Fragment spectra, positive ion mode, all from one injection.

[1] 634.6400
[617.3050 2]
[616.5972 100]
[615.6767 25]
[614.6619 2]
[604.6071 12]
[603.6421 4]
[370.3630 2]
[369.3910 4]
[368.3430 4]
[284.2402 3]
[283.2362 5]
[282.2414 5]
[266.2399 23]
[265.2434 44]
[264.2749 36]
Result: No annotation. Retention 25.2 min.

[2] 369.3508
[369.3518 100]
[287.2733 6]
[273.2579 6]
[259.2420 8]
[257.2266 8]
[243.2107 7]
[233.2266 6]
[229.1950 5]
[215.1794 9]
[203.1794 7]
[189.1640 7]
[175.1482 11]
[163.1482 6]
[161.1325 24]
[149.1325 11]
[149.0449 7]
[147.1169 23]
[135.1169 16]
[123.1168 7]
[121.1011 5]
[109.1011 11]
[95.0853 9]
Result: Composition C27H45+; not identified further. Confidence 1.00. Retention 25.7 min.
Assigned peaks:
- 95.0853 C7H11+
- 109.1011 C8H13+
- 121.1011 C9H13+
- 123.1168 C9H15+
- 135.1169 C10H15+
- 147.1169 C11H15+
- 149.1325 C11H17+
- 161.1325 C12H17+
- 163.1482 C12H19+
- 175.1482 C13H19+ (loss of C14H26)
- 189.1640 C14H21+ (loss of C13H24)
- 203.1794 C15H23+ (loss of C12H22)
- 215.1794 C16H23+ (loss of C11H22)
- 229.1950 C17H25+ (loss of C10H20)
- 233.2266 C17H29+ (loss of C10H16)
- 243.2107 C18H27+ (loss of C9H18)
- 257.2266 C19H29+ (loss of C8H16)
- 259.2420 C19H31+ (loss of C8H14)
- 273.2579 C20H33+ (loss of C7H12)
- 287.2733 C21H35+ (loss of C6H10)
- 369.3518 precursor

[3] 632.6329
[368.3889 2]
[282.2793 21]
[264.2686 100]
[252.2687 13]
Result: Level 3: Cer 18:1;O2/24:0 | C42H83NO3 | [M+H-H2O]+. Retention 25.2 min.
Assigned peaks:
- 252.2687 C17H34N+
- 264.2686 C18H34N+
- 282.2793 C18H36NO+

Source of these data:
Acquired on: LTQ Velos ETD
Method: LC-MS/MS lipidomics positive mode
Run type: pooled QC
Data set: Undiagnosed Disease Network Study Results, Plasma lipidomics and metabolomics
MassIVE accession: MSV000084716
